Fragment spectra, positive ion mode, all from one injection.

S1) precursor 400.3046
+++, > 30 %: 81.0698 [C6H9+]	93.0697 [C7H9+]	95.0854 [C7H11+]	105.0697 [C8H9+]	107.0853 [C8H11+]	109.1010 [C8H13+]	119.0854 [C9H11+]	121.1010 [C9H13+]	143.1064 [C8H15O2+]	145.1009 [C11H13+]	147.1165 [C11H15+]	149.1322 [C11H17+]	159.1165 [C12H15+]	201.1634 [C15H21+]. ++, 5–30 %: 69.0698 [C5H9+]	71.0491 [C4H7O+]	97.1010 [C7H13+]	99.0803 [C6H11O+]	123.1166 [C9H15+]	125.0959 [C8H13O+]	127.1115 [C8H15O+]	131.0853 [C10H11+]	133.1010 [C10H13+]	135.1166 [C10H15+]	157.1009 [C12H13+]	161.1322 [C12H17+]	171.1162 [C13H15+]	173.1322 [C13H17+]	189.1635 [C14H21+]	196.0967 [C10H14NO3+]	199.1481 [C15H19+]	213.1631 [C16H21+]	215.1786 [C16H23+]	269.2263 [C20H29+]	287.2365 [C20H31O+]	305.2469 [C20H33O2+ (C2H9NO3 lost)].
Result: C22H42NO5+; most likely C22H38O5 as [M+NH4]+. No structure assigned. Class: Prenol lipids. It comes off at 5.2 min.

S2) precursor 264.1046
+++, > 30 %: 246.0942 [C14H16NOS+ (H2O lost)]. ++, 5–30 %: 168.0776	222.0943 [C12H16NOS+ (C2H2O lost)]	247.0972	264.1040 [C14H18NO2S+ (precursor)]. +, ≤ 5 %: 67.0542	81.0697	83.0490	83.0854	93.0698	95.0854	105.0697	107.0852	109.1010	112.0755	119.0850	121.1009	123.0801	123.1166	133.1010	139.0387	147.1164	179.1063	180.0841	203.0762	203.1053	204.0839	205.1355	205.1713	218.0996	221.1168	223.0966	245.2265.
Result: C14H18NO2S+; most likely C14H17NO2S as [M+H]+. No structure assigned. It comes off at 5.2 min.

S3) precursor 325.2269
+++, > 30 %: 266.1899 [C19H24N+ (C2H5NO lost)]. ++, 5–30 %: 62.0590 [C2H8NO+]	81.0684	105.0683	156.0805 [C11H10N+]	182.0962 [C13H12N+]	214.1221 [C14H16NO+]	267.1934	280.1689 [C19H22NO+ (C2H7N lost)]	308.1644	308.2012 [C21H26NO+ (NH3 lost)]	325.2269 [C21H29N2O+ (precursor)]. +, ≤ 5 %: 62.0626	67.0530	69.0685	83.0840	93.0683	95.0839	99.0787	107.0838	109.0995	121.1010	123.1165	135.1165	144.0806	149.1329	163.0723	168.0807	181.0882	183.0996	196.1117 [C14H14N+]	212.1068	213.1156	215.1167	239.1995	241.1331.
Result: Ion formula C21H29N2O+; adduct and structure open. It comes off at 5.3 min.

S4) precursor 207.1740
+++, > 30 %: 95.0854 [C7H11+]	109.1010 [C8H13+ (C6H10O lost)]	133.1009 [C10H13+ (C4H10O lost)]	189.1634 [C14H21+ (H2O lost)]	207.1739 [C14H23O+ (precursor)]. ++, 5–30 %: 57.0701 [C4H9+]	67.0542 [C5H7+]	71.0491 [C4H7O+]	81.0698 [C6H9+]	84.9595	85.0647 [C5H9O+]	91.0540 [C7H7+]	93.0697 [C7H9+]	97.0647 [C6H9O+]	99.0803 [C6H11O+]	105.0698 [C8H9+]	107.0854 [C8H11+]	119.0853 [C9H11+ (C5H12O lost)]	121.1010 [C9H13+ (C5H10O lost)]	123.1166 [C9H15+ (C5H8O lost)]	135.1166 [C10H15+ (C4H8O lost)]	147.1165 [C11H15+ (C3H8O lost)]	149.1322 [C11H17+ (C3H6O lost)]	161.1322 [C12H17+ (C2H6O lost)]	163.1478 [C12H19+ (C2H4O lost)]	165.0907	167.1062	189.1390	190.1668. +, ≤ 5 %: 69.0699 [C5H9+]	79.0541 [C6H7+]	111.0802 [C7H11O+ (C7H12 lost)]	114.0549	123.0804 [C8H11O+ (C6H12 lost)]	137.0958 [C9H13O+ (C5H10 lost)]	148.0753.
Result: Ion formula C14H23O+; adduct and structure open. It comes off at 5.3 min.

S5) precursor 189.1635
+++, > 30 %: 133.1009 [C10H13+ (C4H8 lost)]	189.1633 [C14H21+ (precursor)]. ++, 5–30 %: 81.0697 [C6H9+]	91.0540 [C7H7+ (C7H14 lost)]	93.0697 [C7H9+ (C7H12 lost)]	95.0853 [C7H11+ (C7H10 lost)]	105.0696 [C8H9+ (C6H12 lost)]	107.0853 [C8H11+ (C6H10 lost)]	109.1010 [C8H13+ (C6H8 lost)]	119.0853 [C9H11+ (C5H10 lost)]	121.1009 [C9H13+ (C5H8 lost)]	147.1163 [C11H15+ (C3H6 lost)]	148.1114	149.0230	161.1321 [C12H17+ (C2H4 lost)]. +, ≤ 5 %: 55.0544 [C4H7+]	57.0700 [C4H9+]	67.0542 [C5H7+]	69.0698 [C5H9+]	71.0855	79.0540 [C6H7+]	83.0852	96.0885	97.1010	106.0729	108.0883	120.0887	123.1164	125.0955	131.0852 [C10H11+ (C4H10 lost)]	132.0803	134.1041	145.1007	146.0959	147.1044	162.1368.
Result: Ion formula C14H21+; adduct and structure open. It comes off at 5.3 min.

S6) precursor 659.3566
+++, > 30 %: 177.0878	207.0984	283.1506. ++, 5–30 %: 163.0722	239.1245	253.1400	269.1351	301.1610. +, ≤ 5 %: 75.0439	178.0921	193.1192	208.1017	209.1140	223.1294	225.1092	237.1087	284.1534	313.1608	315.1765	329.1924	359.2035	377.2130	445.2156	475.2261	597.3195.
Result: Not annotated. It comes off at 5.3 min.

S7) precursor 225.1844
+++, > 30 %: 69.0698 [C5H9+]	83.0854 [C6H11+]	95.0853 [C7H11+]	97.1010 [C7H13+]	109.1010 [C8H13+]	133.1009	189.1634 [C14H21+ (2 H2O lost)]	207.1738 [C14H23O+ (H2O lost)]. ++, 5–30 %: 55.0544 [C4H7+]	67.0542 [C5H7+]	81.0697 [C6H9+]	85.0646 [C5H9O+]	91.0540	93.0697 [C7H9+]	105.0696 [C8H9+]	107.0853 [C8H11+]	111.0802 [C7H11O+]	111.1166 [C8H15+]	112.0755	119.0853 [C9H11+]	121.1009 [C9H13+]	123.0439	123.0802 [C8H11O+]	123.1165 [C9H15+]	125.0959 [C8H13O+]	135.1165 [C10H15+ (C4H10O2 lost)]	137.0958 [C9H13O+ (C5H12O lost)]	147.1165 [C11H15+ (C3H10O2 lost)]	149.1322 [C11H17+ (C3H8O2 lost)]	151.1114 [C10H15O+ (C4H10O lost)]	161.1321 [C12H17+ (C2H8O2 lost)]	163.1478 [C12H19+ (C2H6O2 lost)]	165.1634 [C12H21+ (C2H4O2 lost)]	184.0956	190.1667	208.1327.
Result: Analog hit: 12-Hydroxy lauric acid | O=C(O)CCCCCCCCCCCO | [M+H-H2O]+ | delta +26.0157 | +C2H2. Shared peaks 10, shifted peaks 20. Ion formula C14H25O2+. Reads as C2H2 more (two carbons and a double bond). Treat the relationship as a lead only. It comes off at 5.3 min.

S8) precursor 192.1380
+++, > 30 %: 150.1274 [C10H16N+ (C2H2O lost)]	192.1378 [C12H18NO+ (precursor)]. +, ≤ 5 %: 121.0884	122.0962 [C8H12N+ (C4H6O lost)]	134.0959	146.0597	148.1118 [C10H14N+ (C2H4O lost)]	149.1198	151.0385	151.1310	164.1063	174.0546.
Result: C12H18NO+; most likely C12H17NO as [M+H]+. No structure assigned. It comes off at 5.3 min.
Possible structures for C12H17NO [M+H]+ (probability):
- N-(2,6-Diethylphenyl)acetamide, CCc1cccc(CC)c1NC(C)=O: 12%
- other: 88%

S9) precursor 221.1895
+++, > 30 %: 81.0697 [C6H9+]	107.0853 [C8H11+]	119.0853 [C9H11+]	121.0645 [C8H9O+]	135.1165 [C10H15+ (C5H10O lost)]	180.1015	180.1377	203.1791 [C15H23+ (H2O lost)]	221.1881 [C15H25O+ (precursor)]. ++, 5–30 %: 58.0653	69.0335 [C4H5O+]	71.0490 [C4H7O+]	93.0698 [C7H9+]	95.0853 [C7H11+]	105.0697 [C8H9+]	109.1010 [C8H13+]	111.0438	119.0489	121.1008 [C9H13+]	123.1165 [C9H15+ (C6H10O lost)]	127.1116 [C8H15O+ (C7H10 lost)]	133.1009 [C10H13+ (C5H12O lost)]	138.0909	147.1165 [C11H15+ (C4H10O lost)]	150.1149	161.1321 [C12H17+ (C3H8O lost)]	165.1023	175.0751	178.1229	179.1308	181.0854	182.1046	193.1337	203.0703	203.0897	204.1025.
Result: C15H25O+; most likely C15H24O as [M+H]+. No structure assigned. It comes off at 5.4 min.

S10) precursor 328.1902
+++, > 30 %: 211.0985 [C14H13NO+•]	310.1790 [C20H24NO2+ (H2O lost)]. ++, 5–30 %: 98.9839	105.0697 [C8H9+]	109.1010 [C8H13+]	168.1379 [C10H18NO+]	191.1540	212.1039	216.1377 [C14H18NO+]	240.1376 [C16H18NO+ (C4H8O2 lost)]	311.1796	328.1890 [C20H26NO3+ (precursor)]. +, ≤ 5 %: 67.0541	72.0807 [C4H10N+]	81.0696 [C6H9+]	93.0695	95.0853 [C7H11+]	99.0803	125.0957	133.1008	147.1163	164.1066	186.1273 [C13H16N+]	194.0958	195.0800	196.0747 [C13H10NO+]	208.1323	210.0909	214.1214 [C14H16NO+]	224.1065	253.9976	275.1999	281.1258	282.1838 [C19H24NO+ (CH2O2 lost)]	284.1145	293.2121.
Result: Ion formula C20H26NO3+; adduct and structure open. It comes off at 5.5 min.

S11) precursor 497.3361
+++, > 30 %: 144.0805 [C10H10N+]	203.1175 [C12H15N2O+]	266.1898 [C19H24N+]	325.2264 [C21H29N2O+]	338.2100 [C22H28NO2+]	420.2885 [C28H38NO2+ (C2H7NO2 lost)]	479.3256 [C30H43N2O3+ (H2O lost)]. ++, 5–30 %: 67.0542 [C5H7+]	81.0697 [C6H9+]	86.0597 [C4H8NO+]	93.0696 [C7H9+]	95.0854 [C7H11+]	97.1010 [C7H13+]	105.0696 [C8H9+]	125.0958 [C8H13O+]	156.0801 [C11H10N+]	168.0803 [C12H10N+]	173.1070 [C11H13N2+]	177.0880	182.0957 [C13H12N+]	189.1123 [C9H17O4+]	215.1169 [C13H15N2O+]	226.1584 [C16H20N+]	236.1484	252.1751 [C18H22N+]	277.2155 [C18H29O2+]	285.1952 [C18H25N2O+]	311.2121 [C20H27N2O+]	320.1996 [C22H26NO+]	379.2362 [C24H31N2O2+]	397.2466 [C24H33N2O3+]	402.2766	421.2920	438.3012	461.3182	480.3312.
Result: Ion formula probably C30H45N2O4+. It comes off at 5.5 min.

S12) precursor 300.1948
+++, > 30 %: 226.1222 [C15H16NO+ (C4H10O lost)]	300.1954 [C19H26NO2+ (precursor)]. ++, 5–30 %: 81.0696 [C6H9+]	95.0853 [C7H11+]	105.0697 [C8H9+]	109.1010 [C8H13+]	133.1010 [C10H13+]	163.0723	227.1252	259.0594	282.1846 [C19H24NO+ (H2O lost)]. +, ≤ 5 %: 57.0701	69.0334	69.0698	71.0490	71.0855	83.0854	93.0698	107.0853 [C8H11+]	119.0853	121.1010	123.1167	135.1167	136.1118	138.0911	140.1432	145.1008	147.1164	149.1322	154.1223	159.1165	173.1317	177.0883	197.0968	201.1633	229.1821.
Result: C19H26NO2+; most likely C19H25NO2 as [M+H]+. No structure assigned. It comes off at 5.5 min.

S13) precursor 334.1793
+++, > 30 %: 105.0696 [C8H9+]	301.1452 [C21H19NO+•]	316.1685 [C22H22NO+ (H2O lost)]. ++, 5–30 %: 212.1065 [C14H14NO+]	288.1741 [C21H22N+ (CH2O2 lost)]	317.1720	334.1785 [C22H24NO2+ (precursor)]. +, ≤ 5 %: 91.0541	106.0729	172.1115	174.1272	188.1066	195.0797	196.1118	197.0955	197.1194	210.0909	224.1065	225.1139	263.1665	270.0417	288.0520	293.0572	298.1581	302.1487.
Result: C22H24NO2+; most likely C22H23NO2 as [M+H]+. No structure assigned. It comes off at 5.5 min.

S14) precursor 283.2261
+++, > 30 %: 71.0490 [C4H7O+]	81.0697 [C6H9+]	83.0853 [C6H11+]	95.0853 [C7H11+]	99.0802 [C6H11O+]	107.0853 [C8H11+]	109.1010 [C8H13+]	121.1009 [C9H13+]	123.1165 [C9H15+]	135.1165 [C10H15+]	137.1322 [C10H17+]	149.1322 [C11H17+]	205.1946 [C15H25+ (C2H6O3 lost)]	283.2261 [C17H31O3+ (precursor)]. ++, 5–30 %: 55.0544 [C4H7+]	57.0701 [C4H9+]	67.0542 [C5H7+]	69.0698 [C5H9+]	85.0646 [C5H9O+]	93.0697 [C7H9+]	97.1010 [C7H13+]	111.1166 [C8H15+]	113.0957 [C7H13O+]	125.1322 [C9H17+]	127.1114 [C8H15O+]	138.1354	141.1270 [C9H17O+]	150.1353	153.1270 [C10H17O+]	163.1477 [C12H19+]	167.1427 [C11H19O+]	177.0879	206.1980	223.2051 [C15H27O+ (C2H4O2 lost)]	241.2155 [C15H29O2+ (C2H2O lost)]	265.2158 [C17H29O2+ (H2O lost)].
Result: Ion formula C17H31O3+; adduct and structure open. It comes off at 5.5 min.

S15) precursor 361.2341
+++, > 30 %: 317.2441 [C19H34NaO2+ (CO2 lost)]	361.2344 [C20H34NaO4+ (precursor)]. ++, 5–30 %: 81.0698 [C6H9+]	95.0853 [C7H11+]	123.0437 [C7H7O2+]	299.2340 [C19H32NaO+ (CH2O3 lost)]	301.1763 [C17H26NaO3+ (C3H8O lost)]	318.2479	343.2264. +, ≤ 5 %: 55.0539	57.0701	67.0542 [C5H7+]	69.0699 [C5H9+]	93.0697 [C7H9+]	95.0491	105.0698 [C8H9+]	107.0853 [C8H11+]	109.1009 [C8H13+]	112.0756	119.0847	121.0646	121.1010 [C9H13+]	130.0649	133.1009	147.1164	149.0596	163.0752 [C10H11O2+]	167.0337	177.0883 [C9H14NaO2+]	188.1064	189.1636	205.1339	215.1424	272.0796	298.1788	344.2225.
Result: C20H34NaO4+; most likely C20H34O4 as [M+Na]+. No structure assigned. It comes off at 5.6 min.

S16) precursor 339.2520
+++, > 30 %: 95.0489 [C6H7O+]	107.0853 [C8H11+]	109.1010 [C8H13+]	135.1165 [C10H15+]	175.1478 [C13H19+]	303.2310 [C20H31O2+ (2 H2O lost)]. ++, 5–30 %: 67.0542 [C5H7+]	69.0698 [C5H9+]	71.0490 [C4H7O+]	81.0697 [C6H9+]	93.0697 [C7H9+]	95.0853 [C7H11+]	105.0697 [C8H9+]	119.0853 [C9H11+]	121.1009 [C9H13+]	123.1166 [C9H15+]	125.0958 [C8H13O+]	127.1115 [C8H15O+]	133.1009 [C10H13+]	143.1064 [C8H15O2+]	145.1008 [C11H13+]	147.1165 [C11H15+]	153.1270 [C10H17O+]	159.1164 [C12H15+]	161.1321 [C12H17+]	163.1113 [C11H15O+]	173.1321 [C13H17+]	189.1634 [C14H21+]	193.1583 [C13H21O+]	199.1477	203.1790 [C15H23+]	215.1789	217.1581	285.2206 [C20H29O+ (3 H2O lost)]	299.1609	304.2344.
Result: C20H35O4+; most likely C20H34O4 as [M+H]+. No structure assigned. It comes off at 5.6 min.

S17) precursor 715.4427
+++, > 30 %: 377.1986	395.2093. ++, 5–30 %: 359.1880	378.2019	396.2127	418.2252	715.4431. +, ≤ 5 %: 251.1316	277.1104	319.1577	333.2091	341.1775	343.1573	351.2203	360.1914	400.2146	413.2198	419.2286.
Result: No confident match or formula. It comes off at 5.6 min.

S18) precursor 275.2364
+++, > 30 %: 135.1165 [C10H15+]	189.1634 [C14H21+ (C5H10O lost)]	257.2258 [C19H29+ (H2O lost)]	275.2361 [C19H31O+ (precursor)]. ++, 5–30 %: 69.0698 [C5H9+]	71.0491 [C4H7O+]	81.0697 [C6H9+]	83.0853 [C6H11+]	93.0697 [C7H9+]	95.0853 [C7H11+]	105.0696 [C8H9+]	107.0853 [C8H11+]	109.1010 [C8H13+]	119.0853 [C9H11+]	121.1009 [C9H13+]	123.1165 [C9H15+]	127.1115 [C8H15O+]	133.1009 [C10H13+]	145.1009 [C11H13+]	147.1165 [C11H15+]	149.1322 [C11H17+]	159.1165 [C12H15+]	161.1321 [C12H17+]	163.1477 [C12H19+]	165.1271 [C11H17O+]	173.1321 [C13H17+]	175.1478 [C13H19+]	177.1634 [C13H21+ (C6H10O lost)]	187.1478 [C14H19+ (C5H12O lost)]	201.1634 [C15H21+ (C4H10O lost)]	203.1791 [C15H23+ (C4H8O lost)]	215.1789 [C16H23+ (C3H8O lost)]	257.0803. +, ≤ 5 %: 99.0803 [C6H11O+]	179.1427 [C12H19O+ (C7H12 lost)]	229.0855.
Result: Ion formula C19H31O+; adduct and structure open. It comes off at 5.6 min.

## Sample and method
Organism or sample type: Alternaria
Instrument: Q Exactive
Extract: ethyl acetate
Method: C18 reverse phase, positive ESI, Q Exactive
Material: fungal culture extract
Time: 3 weeks
Study: Chemical and Genetic Fungal Diversity
